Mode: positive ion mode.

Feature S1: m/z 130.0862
strong (>30%): 84.0444 [C4H6NO+ (C2H6O lost)]
medium (5-30%): 130.0861 [C6H12NO2+ precursor] 84.0807 [C5H10N+ (CH2O2 lost)]
weak (<5%): 85.0478
Likely formula C6H11NO2 ([M+H]+, ion C6H12NO2+). Confidence 0.91.

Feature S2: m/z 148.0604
strong (>30%): 148.0605 [C5H10NO4+ precursor] 84.0444 [C4H6NO+ (CH2O2 + H2O lost)] 130.0500 [C5H8NO3+ (H2O lost)] 102.0550 [C4H8NO2+ (CH2O2 lost)]
medium (5-30%): 131.0899
weak (<5%): 131.0535 85.0841 84.0807 85.0478 85.0284 [C4H5O2+ (CH5NO2 lost)] 56.0497 [C3H6N+ (C2H4O4 lost)] 130.0864 131.0340 [C5H7O4+ (NH3 lost)] 130.0239
C5H9NO4, seen as [M+H]+. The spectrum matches glutamic acid, NC(CCC(=O)O)C(=O)O (MSI level 2). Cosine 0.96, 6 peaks.

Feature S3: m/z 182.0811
strong (>30%): 136.0758 [C8H10NO+ (CH2O2 lost)] 123.0441 [C7H7O2+ (C2H5NO lost)] 165.0547 [C9H9O3+ (NH3 lost)] 119.0492 [C8H7O+ (CH5NO2 lost)] 91.0542 [C7H7+ (C2H5NO3 lost)]
medium (5-30%): 147.0440 [C9H7O2+ (H2O + NH3 lost)] 95.0492 [C6H7O+ (C3H5NO2 lost)] 182.0779
The ion is C9H12NO3+. Likely class: Carboxylic acids and derivatives. Confidence 1.00.

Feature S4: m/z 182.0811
strong (>30%): 136.0758 [C8H10NO+ (CH2O2 lost)] 165.0547 [C9H9O3+ (NH3 lost)] 182.0795 [C9H12NO3+ precursor]
medium (5-30%): 123.0442 [C7H7O2+ (C2H5NO lost)] 119.0492 [C8H7O+ (CH5NO2 lost)] 147.0441 [C9H7O2+ (H2O + NH3 lost)]
C9H11NO3, seen as [M+H]+. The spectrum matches Tyrosine, NC(Cc1ccc(O)cc1)C(=O)O (MSI level 2). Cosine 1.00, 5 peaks.

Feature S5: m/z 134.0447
strong (>30%): 74.0237 [C2H4NO2+ (C2H4O2 lost)] 88.0393 [C3H6NO2+ (CH2O2 lost)]
medium (5-30%): 134.0450 [C4H8NO4+ precursor] 46.0288 [CH4NO+ (C3H4O3 lost)] 116.0342 [C4H6NO3+ (H2O lost)] 43.0178 [C2H3O+ (C2H5NO3 lost)] 70.0288 [C3H4NO+ (CH2O2 + H2O lost)] 74.0601
Level 2: Aspartic acid | C4H7NO4 | [M+H]+ | NC(CC(=O)O)C(=O)O. Belongs to Organic acids and derivatives > Carboxylic acids and derivatives. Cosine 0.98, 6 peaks.

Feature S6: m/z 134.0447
strong (>30%): 74.0237 [C2H4NO2+ (C2H4O2 lost)] 88.0393 [C3H6NO2+ (CH2O2 lost)]
medium (5-30%): 134.0448 [C4H8NO4+ precursor] 116.0342 [C4H6NO3+ (H2O lost)] 46.0288 [CH4NO+ (C3H4O3 lost)] 70.0288 [C3H4NO+ (CH2O2 + H2O lost)] 43.0179 [C2H3O+ (C2H5NO3 lost)]
weak (<5%): 74.0601
Putatively Aspartic acid (C4H7NO4, [M+H]+): C(=O)(O)CC(N)C(=O)O. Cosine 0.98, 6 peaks.

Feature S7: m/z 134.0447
strong (>30%): 74.0237 [C2H4NO2+ (C2H4O2 lost)] 88.0394 [C3H6NO2+ (CH2O2 lost)]
medium (5-30%): 134.0451 [C4H8NO4+ precursor] 46.0288 [CH4NO+ (C3H4O3 lost)] 116.0343 [C4H6NO3+ (H2O lost)] 43.0179 [C2H3O+ (C2H5NO3 lost)] 70.0288 [C3H4NO+ (CH2O2 + H2O lost)]
Neutral formula C4H7NO4 ([M+H]+); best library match Aspartic acid, SMILES NC(CC(=O)O)C(=O)O. Class: Organic acids and derivatives > Carboxylic acids and derivatives. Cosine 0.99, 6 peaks.

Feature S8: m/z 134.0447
strong (>30%): 74.0237 [C2H4NO2+ (C2H4O2 lost)] 88.0393 [C3H6NO2+ (CH2O2 lost)]
medium (5-30%): 86.0964 134.0450 [C4H8NO4+ precursor] 46.0288 [CH4NO+ (C3H4O3 lost)] 116.0343 [C4H6NO3+ (H2O lost)] 87.0997 88.1030 43.0178 [C2H3O+ (C2H5NO3 lost)] 70.0287 [C3H4NO+ (CH2O2 + H2O lost)]
Level 2: Aspartic acid | C4H7NO4 | [M+H]+ | NC(CC(=O)O)C(=O)O. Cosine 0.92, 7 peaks.

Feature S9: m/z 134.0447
strong (>30%): 74.0237 [C2H4NO2+ (C2H4O2 lost)] 116.0373 88.0393 [C3H6NO2+ (CH2O2 lost)] 89.0548
medium (5-30%): 116.0503 86.0965 46.0287 [CH4NO+ (C3H4O3 lost)] 60.0566
Best structure, with high confidence: Aspartic acid, NC(CC(=O)O)C(=O)O (C4H7NO4, [M+H]+). Likely class: Carboxylic acids and derivatives. Confidence 0.93.
Chance of each structure for C4H7NO4 [M+H]+: Aspartic acid, NC(CC(=O)O)C(=O)O, p=0.93; not listed, p=0.07

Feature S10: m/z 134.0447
strong (>30%): 74.0237 [C2H4NO2+ (C2H4O2 lost)] 116.0374 88.0393 [C3H6NO2+ (CH2O2 lost)]
medium (5-30%): 89.0548 116.0504
Likely formula C4H7NO4 ([M+H]+, ion C4H8NO4+). Likely class: Carboxylic acids and derivatives. Confidence 0.91.
Chance of each structure for C4H7NO4 [M+H]+: Aspartic acid, NC(CC(=O)O)C(=O)O, p=0.44; not listed, p=0.56

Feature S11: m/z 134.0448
strong (>30%): 88.0393 [C3H6NO2+ (CH2O2 lost)] 74.0237 [C2H4NO2+ (C2H4O2 lost)] 134.0449 [C4H8NO4+ precursor] 116.0342 [C4H6NO3+ (H2O lost)]
medium (5-30%): 86.0965 46.0288 [CH4NO+ (C3H4O3 lost)] 87.0997 88.1033
Best structure, with high confidence: Aspartic acid, NC(CC(=O)O)C(=O)O (C4H7NO4, [M+H]+). Likely class: Carboxylic acids and derivatives. Confidence 0.94.
Chance of each structure for C4H7NO4 [M+H]+: Aspartic acid, NC(CC(=O)O)C(=O)O, p=0.94; not listed, p=0.06

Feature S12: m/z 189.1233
strong (>30%): 118.0862 [C5H12NO2+ (C3H5NO lost)]
medium (5-30%): 189.1233 [C8H17N2O3+ precursor] 119.0896
weak (<5%): 124.1000
Likely formula C8H16N2O3 ([M+H]+, ion C8H17N2O3+). Likely class: Carboxylic acids and derivatives. Confidence 0.98.

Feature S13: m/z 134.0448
strong (>30%): 88.0393 [C3H6NO2+ (CH2O2 lost)] 74.0237 [C2H4NO2+ (C2H4O2 lost)] 116.0357 86.0964
medium (5-30%): 87.0997 46.0287 [CH4NO+ (C3H4O3 lost)] 89.0548 88.1030
Best structure, with high confidence: Aspartic acid, NC(CC(=O)O)C(=O)O (C4H7NO4, [M+H]+). Likely class: Carboxylic acids and derivatives. Confidence 0.94.
Chance of each structure for C4H7NO4 [M+H]+: Aspartic acid, NC(CC(=O)O)C(=O)O, p=0.94; not listed, p=0.06

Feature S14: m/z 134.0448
strong (>30%): 88.0394 [C3H6NO2+ (CH2O2 lost)] 74.0237 [C2H4NO2+ (C2H4O2 lost)] 134.0450 [C4H8NO4+ precursor] 116.0343 [C4H6NO3+ (H2O lost)]
medium (5-30%): 46.0288 [CH4NO+ (C3H4O3 lost)] 74.0601
Best structure, with high confidence: Aspartic acid, NC(CC(=O)O)C(=O)O (C4H7NO4, [M+H]+). Likely class: Carboxylic acids and derivatives. Confidence 0.96.
Chance of each structure for C4H7NO4 [M+H]+: Aspartic acid, NC(CC(=O)O)C(=O)O, p=0.96; not listed, p=0.04

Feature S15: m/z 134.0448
strong (>30%): 88.0394 [C3H6NO2+ (CH2O2 lost)] 74.0237 [C2H4NO2+ (C2H4O2 lost)] 134.0450 [C4H8NO4+ precursor] 116.0343 [C4H6NO3+ (H2O lost)]
medium (5-30%): 46.0288 [CH4NO+ (C3H4O3 lost)] 74.0601
Best structure, with high confidence: Aspartic acid, NC(CC(=O)O)C(=O)O (C4H7NO4, [M+H]+). Likely class: Carboxylic acids and derivatives. Confidence 0.96.
Chance of each structure for C4H7NO4 [M+H]+: Aspartic acid, NC(CC(=O)O)C(=O)O, p=0.96; not listed, p=0.04

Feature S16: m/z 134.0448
strong (>30%): 88.0393 [C3H6NO2+ (CH2O2 lost)] 74.0237 [C2H4NO2+ (C2H4O2 lost)] 134.0449 [C4H8NO4+ precursor] 116.0342 [C4H6NO3+ (H2O lost)]
medium (5-30%): 46.0288 [CH4NO+ (C3H4O3 lost)]
weak (<5%): 74.0600
Best structure, with high confidence: Aspartic acid, NC(CC(=O)O)C(=O)O (C4H7NO4, [M+H]+). Likely class: Carboxylic acids and derivatives. Confidence 0.96.
Chance of each structure for C4H7NO4 [M+H]+: Aspartic acid, NC(CC(=O)O)C(=O)O, p=0.96; not listed, p=0.04

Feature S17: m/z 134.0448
strong (>30%): 88.0393 [C3H6NO2+ (CH2O2 lost)] 74.0237 [C2H4NO2+ (C2H4O2 lost)] 134.0453 [C4H8NO4+ precursor] 116.0352 [C4H6NO3+ (H2O lost)] 86.0964
medium (5-30%): 46.0287 [CH4NO+ (C3H4O3 lost)]
Best structure, with high confidence: Aspartic acid, NC(CC(=O)O)C(=O)O (C4H7NO4, [M+H]+). Likely class: Carboxylic acids and derivatives. Confidence 0.93.
Chance of each structure for C4H7NO4 [M+H]+: Aspartic acid, NC(CC(=O)O)C(=O)O, p=0.93; not listed, p=0.07

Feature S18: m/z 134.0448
strong (>30%): 88.0393 [C3H6NO2+ (CH2O2 lost)] 74.0237 [C2H4NO2+ (C2H4O2 lost)] 134.0453 [C4H8NO4+ precursor] 116.0354
medium (5-30%): 86.0964
Best structure, with high confidence: Aspartic acid, NC(CC(=O)O)C(=O)O (C4H7NO4, [M+H]+). Likely class: Carboxylic acids and derivatives. Confidence 0.96.
Chance of each structure for C4H7NO4 [M+H]+: Aspartic acid, NC(CC(=O)O)C(=O)O, p=0.96; not listed, p=0.04

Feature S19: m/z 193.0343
strong (>30%): 129.0184 [C5H5O4+ (CH2O2 + H2O lost)] 139.0027 68.9971 [C3HO2+ (C3H8O5 lost)] 111.0077 [C5H3O3+ (CH6O4 lost)]
medium (5-30%): 157.0134 [C6H5O5+ (2 H2O lost)] 147.0289 [C5H7O5+ (CH2O2 lost)] 87.0077 [C3H3O3+ (C3H6O4 lost)]
[M+H]+, C6H8O7, O=C(O)CC(O)(CC(=O)O)C(=O)O, Citric acid [level 2]. Compound class: Organic acids and derivatives > Carboxylic acids and derivatives. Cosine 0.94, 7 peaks.

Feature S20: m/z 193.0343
strong (>30%): 129.0183 [C5H5O4+ (CH2O2 + H2O lost)] 139.0027 68.9971 [C3HO2+ (C3H8O5 lost)] 111.0077 [C5H3O3+ (CH6O4 lost)] 157.0133 [C6H5O5+ (2 H2O lost)]
medium (5-30%): 147.0289 [C5H7O5+ (CH2O2 lost)] 87.0076 [C3H3O3+ (C3H6O4 lost)]
C6H8O7, seen as [M+H]+. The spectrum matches Citric acid, O=C(O)CC(O)(CC(=O)O)C(=O)O (MSI level 2). Belongs to Organic acids and derivatives > Carboxylic acids and derivatives. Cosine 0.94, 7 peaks.

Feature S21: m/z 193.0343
strong (>30%): 129.0182 [C5H5O4+ (CH2O2 + H2O lost)] 139.0026 68.9971 [C3HO2+ (C3H8O5 lost)] 111.0076 [C5H3O3+ (CH6O4 lost)] 157.0132 [C6H5O5+ (2 H2O lost)]
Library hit: Citric acid; C6H8O7; [M+H]+; O=C(O)CC(O)(CC(=O)O)C(=O)O. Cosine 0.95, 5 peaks.

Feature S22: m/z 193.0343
strong (>30%): 129.0183 [C5H5O4+ (CH2O2 + H2O lost)] 139.0027 68.9971 [C3HO2+ (C3H8O5 lost)] 111.0077 [C5H3O3+ (CH6O4 lost)] 157.0132 [C6H5O5+ (2 H2O lost)]
Putatively Citric acid (C6H8O7, [M+H]+): O=C(O)CC(O)(CC(=O)O)C(=O)O. Compound class: Organic acids and derivatives / Carboxylic acids and derivatives. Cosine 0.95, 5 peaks.

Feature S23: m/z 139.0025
strong (>30%): 68.9972 [C3HO2+ (C3H2O2 lost)] 111.0077 [C5H3O3+ (CO lost)]
medium (5-30%): 55.0179 [C3H3O+ (C3O3 lost)] 139.0026 [C6H3O4+ precursor]
weak (<5%): 77.0274 129.0183 43.0179 67.0179 70.0005
The ion is C6H3O4+. Possibly formed in the source. Confidence 1.00.

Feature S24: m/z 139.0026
strong (>30%): 68.9972 [C3HO2+ (C3H2O2 lost)] 111.0077 [C5H3O3+ (CO lost)]
medium (5-30%): 139.0027 [C6H3O4+ precursor] 55.0179 [C3H3O+ (C3O3 lost)]
weak (<5%): 77.0274 129.0183 92.0464 43.0179 67.0180 70.0005
The ion is C6H3O4+. Possibly formed in the source. Confidence 1.00.

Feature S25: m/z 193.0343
strong (>30%): 129.0182 [C5H5O4+ (CH2O2 + H2O lost)] 157.0132 [C6H5O5+ (2 H2O lost)] 147.0288 [C5H7O5+ (CH2O2 lost)] 139.0026
medium (5-30%): 175.0238 [C6H7O6+ (H2O lost)] 111.0077 [C5H3O3+ (CH6O4 lost)]
[M+H]+, C6H8O7, O=C(O)CC(O)(CC(=O)O)C(=O)O, Citric acid [level 2]. Belongs to Organic acids and derivatives / Carboxylic acids and derivatives. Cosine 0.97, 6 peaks.
